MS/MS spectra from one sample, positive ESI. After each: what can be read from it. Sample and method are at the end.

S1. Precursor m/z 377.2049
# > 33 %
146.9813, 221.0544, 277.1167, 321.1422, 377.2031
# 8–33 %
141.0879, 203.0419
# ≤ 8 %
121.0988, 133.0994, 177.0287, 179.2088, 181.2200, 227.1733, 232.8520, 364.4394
Not annotated. Retention 1119 s.

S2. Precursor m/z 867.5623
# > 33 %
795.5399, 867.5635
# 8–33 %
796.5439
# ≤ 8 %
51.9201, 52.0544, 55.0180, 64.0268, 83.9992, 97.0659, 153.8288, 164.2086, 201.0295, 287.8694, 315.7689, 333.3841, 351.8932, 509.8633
Unknown. Retention 1123 s.

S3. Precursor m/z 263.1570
# > 33 %
263.1575 [C15H23N2S+ precursor]
# 8–33 %
207.0946 [C11H15N2S+ (loss of C4H8)]
# ≤ 8 %
151.0322 [C7H7N2S+]
Likely formula C15H22N2S ([M+H]+, ion C15H23N2S+). Retention 1131 s.
Chance of each structure for C15H22N2S [M+H]+: N,N-dibutyl-1,3-benzothiazol-2-amine, CCCCN(CCCC)c1nc2ccccc2s1: 0.49 | 1-butyl-2-butylsulfanylbenzimidazole, CCCCSc1nc2ccccc2n1CCCC: 0.03 | other: 0.48

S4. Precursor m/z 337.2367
# > 33 %
111.0437 [C6H7O2+], 137.1321 [C10H17+], 189.1636 [C14H21+], 231.1738 [C16H23O+], 249.1844 [C16H25O2+ (loss of C4H8O2)]
# 8–33 %
83.0487 [C5H7O+], 95.0853 [C7H11+], 107.0853 [C8H11+], 119.0850 [C9H11+], 133.1006 [C10H13+], 135.1166 [C10H15+], 139.0150, 143.0699 [C7H11O3+], 147.1164 [C11H15+], 173.1320 [C13H17+], 175.1480 [C13H19+], 187.1475 [C14H19+], 191.1422 [C13H19O+], 193.1583 [C13H21O+], 207.1740 [C14H23O+]
# ≤ 8 %
81.0695 [C6H9+], 213.1640
Ion formula C20H33O4+; adduct and structure open. Retention 1137 s.

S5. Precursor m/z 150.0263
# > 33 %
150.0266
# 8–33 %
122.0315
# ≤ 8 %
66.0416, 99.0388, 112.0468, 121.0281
Not annotated. Retention 1156 s.

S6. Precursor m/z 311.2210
# > 33 %
195.1377 [C12H19O2+]
# 8–33 %
109.1009 [C8H13+], 139.0752 [C8H11O2+], 149.1323 [C11H17+], 151.1479 [C11H19+]
# ≤ 8 %
95.0851, 125.0960, 135.0803 [C9H11O+], 137.0959 [C9H13O+], 153.0906, 167.1428 [C11H19O+], 175.1479, 177.1275, 191.1429 [C13H19O+], 193.1586 [C13H21O+], 199.0962, 255.0979, 255.1575, 265.1178
Likely formula C18H30O4 ([M+H]+, ion C18H31O4+). Retention 1158 s.

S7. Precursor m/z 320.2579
# > 33 %
100.0753 [C5H10NO+], 191.1063 [C12H15O2+]
# 8–33 %
163.1115 [C11H15O+], 264.1952 [C16H26NO2+ (loss of C4H8)], 320.2579 [C20H34NO2+ precursor]
# ≤ 8 %
72.0441 [C3H6NO+], 74.0961 [C4H12N+], 219.1731, 247.1690, 292.2634 [C19H34NO+ (loss of CO)]
Ion formula C20H34NO2+; adduct and structure open. Retention 1159 s.

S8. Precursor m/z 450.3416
# > 33 %
117.0544 [C5H9O3+]
# 8–33 %
83.0852 [C6H11+], 89.0594 [C4H9O2+], 97.1008 [C7H13+], 111.1166 [C8H15+], 133.0857 [C6H13O3+]
# ≤ 8 %
59.0489 [C3H7O+], 69.0696 [C5H9+], 87.0440, 103.0385, 121.0858, 131.0702, 161.0808 [C7H13O4+], 207.1220, 267.1437
Likely formula C23H44O7 ([M+NH4]+, ion C23H48NO7+). Retention 1180 s.

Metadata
Mass spectrometer: Q Exactive
Run type: blank
Title: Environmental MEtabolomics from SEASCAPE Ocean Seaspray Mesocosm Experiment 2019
